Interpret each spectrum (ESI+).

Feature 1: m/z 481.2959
low [below 5%]: 445.2737 [C30H37O3+],325.2169 [C22H29O2+],307.2056 [C22H27O+],265.1957 [C20H25+],249.1630 [C19H21+],151.1116 [C10H15O+],135.0805 [C9H11O+],133.1011 [C10H13+]
mid [5-20%]: 187.1119 [C13H15O+],177.1276 [C12H17O+],175.1119 [C12H15O+],171.1169 [C13H15+],161.0962 [C11H13O+],159.1169 [C12H15+],157.1013 [C12H13+],145.1014 [C11H13+],137.0962 [C9H13O+],123.0805 [C8H11O+],119.0856 [C9H11+],111.0806 [C7H11O+],107.0856 [C8H11+],105.0700 [C8H9+]
high [20-50%]: 463.2853 [C30H39O4+],189.1280 [C13H17O+],147.1170 [C11H15+],97.0648 [C6H9O+]
top [above 50% of base peak]: 481.2956 [precursor],95.0492 [C6H7O+]
Annotation?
Ion formula C30H41O5+; adduct and structure open. tR 3.6 min.

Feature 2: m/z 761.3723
mid [5-20%]: 639.5112,629.4457,614.7783,351.1429,155.0343 [C7H7O4+]
high [20-50%]: 683.3405
top [above 50% of base peak]: 761.3701 [precursor],701.3540
Identity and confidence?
Likely formula C38H58O14 ([M+Na]+, ion C38H58NaO14+). tR 3.6 min.
Structure candidates for C38H58O14 [M+Na]+, most likely first: CC(=O)OC(C)(C)C=CC(=O)C(C)(O)C1C(O)CC2(C)C3C(O)C=C4C(CC(OC5OC(CO)C(O)C(O)C5O)C(O)C4(C)C)C3(C)C(=O)CC12C (in silico), p=0.10 | other, p=0.90

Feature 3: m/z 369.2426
mid [5-20%]: 249.1618,221.1538 [C14H21O2+],209.1336 [C16H17+],161.1320 [C12H17+],147.8254,121.1009 [C9H13+],107.0859 [C8H11+],107.0497 [C7H7O+],95.0857 [C7H11+],86.9666,80.9362
high [20-50%]: 327.2297,325.2141,309.2198,217.1589 [C15H21O+],137.0958 [C9H13O+],85.0647 [C5H9O+]
top [above 50% of base peak]: 369.2419 [precursor],351.2309 [C24H31O2+]
Which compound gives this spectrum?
Ion formula C24H33O3+; adduct and structure open. tR 3.6 min.
Structure candidates for C24H34O4 [M+H-H2O]+, most likely first: Proligestone, CCC1OC2(C(C)=O)CCC3(O1)C1CCC4=CC(=O)CCC4(C)C1CCC23C, p=0.22 | other, p=0.78

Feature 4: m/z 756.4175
low [below 5%]: 241.1584 [C17H21O+],163.1122 [C11H15O+],161.1327 [C12H17+],149.0960 [C10H13O+],139.0754 [C8H11O2+],137.0962 [C9H13O+]
mid [5-20%]: 445.2767,421.2726,325.2167 [C22H29O2+],265.1948,231.1019 [C14H15O3+],199.1481 [C15H19+],189.1274 [C13H17O+],187.1114 [C13H15O+],184.0733,175.1112 [C12H15O+],171.1165 [C13H15+],161.0961 [C11H13O+],159.1173 [C12H15+],147.1169 [C11H15+],145.1012 [C11H13+],123.0802 [C8H11O+],111.0805 [C7H11O+],97.0649 [C6H9O+],95.0492 [C6H7O+]
high [20-50%]: 499.3058 [C30H43O6+],463.2846
top [above 50% of base peak]: 481.2950
What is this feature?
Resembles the [M+NH4]+ spectrum of Cucurbitacin B 2-O-beta-D-glucoside (CC(=O)OC(C)(C)C=CC(=O)C(C)(O)C1C(O)CC2(C)C3CC=C4C(CC(OC5OC(CO)C(O)C(O)C5O)C(=O)C4(C)C)C3(C)C(=O)CC12C, m/z 738.4059); the precursor differs by +H2O. (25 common, 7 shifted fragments) Ion formula C38H62NO14+. The formula is firmer than the structure. tR 3.6 min.

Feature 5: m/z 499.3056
mid [5-20%]: 93.0700 [C7H9+]
high [20-50%]: 463.2840 [C30H39O4+],265.1951 [C20H25+],241.1588 [C17H21O+],187.1122 [C13H15O+],175.1121 [C12H15O+],171.1170 [C13H15+],161.1325 [C12H17+],159.1171 [C12H15+],157.1012 [C12H13+],149.0959 [C10H13O+],147.1167 [C11H15+],145.1012 [C11H13+],137.0961 [C9H13O+],135.0806 [C9H11O+],133.1014 [C10H13+],123.0805 [C8H11O+],119.0854 [C9H11+],109.1012 [C8H13+],107.0854 [C8H11+],105.0696 [C8H9+],95.0853 [C7H11+]
top [above 50% of base peak]: 481.2950 [C30H41O5+],189.1274 [C13H17O+],161.0963 [C11H13O+],111.0804 [C7H11O+],97.0649 [C6H9O+],95.0492 [C6H7O+]
Annotation?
Ion formula C30H43O6+; adduct and structure open. tR 3.6 min.

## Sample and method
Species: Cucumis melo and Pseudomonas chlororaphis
Instrument: Q Exactive
Preparation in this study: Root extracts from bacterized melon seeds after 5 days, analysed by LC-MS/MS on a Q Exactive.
This injection: setting: root position: inicio; time: 5 days; material: seed root; treatment: Pseudomonas chlororaphis 1606
Study: Bacterized roots 3
Repository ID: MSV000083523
